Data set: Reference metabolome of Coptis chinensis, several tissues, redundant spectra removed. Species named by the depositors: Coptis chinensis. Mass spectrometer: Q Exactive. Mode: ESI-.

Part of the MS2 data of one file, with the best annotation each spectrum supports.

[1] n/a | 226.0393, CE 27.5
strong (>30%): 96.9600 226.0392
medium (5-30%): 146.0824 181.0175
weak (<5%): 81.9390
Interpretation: C6H12NO6S-; most likely C6H13NO6S as [M-H]-. No structure assigned. Confidence 1.00.
Peak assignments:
  226.0392 C6H12NO6S- (precursor)
  181.0175 C5H9O5S- (loss of CH3NO)
  146.0824 C6H12NO3- (loss of SO3)
  96.9600 HO4S-
Structure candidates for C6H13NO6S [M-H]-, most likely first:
  CC(C)(COS(=O)(=O)O)C(O)C(N)=O (in silico) 15%
  not listed 85%

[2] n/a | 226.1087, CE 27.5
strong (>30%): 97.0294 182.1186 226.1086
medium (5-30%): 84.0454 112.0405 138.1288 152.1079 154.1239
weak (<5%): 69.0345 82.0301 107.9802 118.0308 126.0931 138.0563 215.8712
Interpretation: C11H16NO4-; most likely C11H17NO4 as [M-H]-. No structure assigned. Class: Carboxylic acids and derivatives. Confidence 0.99.
Peak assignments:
  226.1086 C11H16NO4- (precursor)
  182.1186 C10H16NO2- (loss of CO2)
  154.1239 C9H16NO- (loss of C2O3)
  152.1079 C9H14NO- (loss of C2H2O3)
  138.1288 C9H16N- (loss of C2O4)
  112.0405 C5H6NO2-
  97.0294 C5H5O2-
  84.0454 C4H6NO-
Structure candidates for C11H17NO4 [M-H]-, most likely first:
  CCC(C)C(C(=O)O)N1C(=O)CC(C)C1=O 8%
  CCC(C)C(NC1=C(C)C(=O)OC1)C(=O)O (in silico) 5%
  2-(4-hydroxy-3-methyl-5-oxo-2H-pyrrol-1-yl)hexanoic acid, CCCCC(C(=O)O)N1CC(C)=C(O)C1=O 4%
  2-(3-methyl-2,5-dioxopyrrolidin-1-yl)hexanoic acid, CCCCC(C(=O)O)N1C(=O)CC(C)C1=O 4%
  not listed 79%

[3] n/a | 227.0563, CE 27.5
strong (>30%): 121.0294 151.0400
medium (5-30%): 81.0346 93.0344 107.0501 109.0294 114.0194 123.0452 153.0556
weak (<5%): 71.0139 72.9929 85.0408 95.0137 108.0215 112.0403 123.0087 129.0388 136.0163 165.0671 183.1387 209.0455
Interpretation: C10H11O6-; most likely C10H12O6 as [M-H]-. No structure assigned. Confidence 0.86.
Peak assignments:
  153.0556 C8H9O3- (loss of C2H2O3)
  151.0400 C8H7O3- (loss of C2H4O3)
  123.0452 C7H7O2-
  121.0294 C7H5O2-
  109.0294 C6H5O2-
  107.0501 C7H7O-
  93.0344 C6H5O-
  81.0346 C5H5O-

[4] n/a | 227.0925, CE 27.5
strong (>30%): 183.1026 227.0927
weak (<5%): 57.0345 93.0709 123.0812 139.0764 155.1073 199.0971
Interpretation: Composition C11H15O5-; not identified further. Confidence 1.00.
Peak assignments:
  227.0927 C11H15O5- (precursor)
  183.1026 C10H15O3- (loss of CO2)

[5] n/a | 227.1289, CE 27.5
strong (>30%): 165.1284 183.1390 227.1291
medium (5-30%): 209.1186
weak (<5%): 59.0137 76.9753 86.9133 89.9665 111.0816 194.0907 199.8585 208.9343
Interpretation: Composition C12H19O4-; not identified further. Class: Fatty Acyls. Confidence 1.00.
Peak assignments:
  227.1291 C12H19O4- (precursor)
  209.1186 C12H17O3- (loss of H2O)
  183.1390 C11H19O2- (loss of CO2)
  165.1284 C11H17O- (loss of CH2O3)
  111.0816 C7H11O-
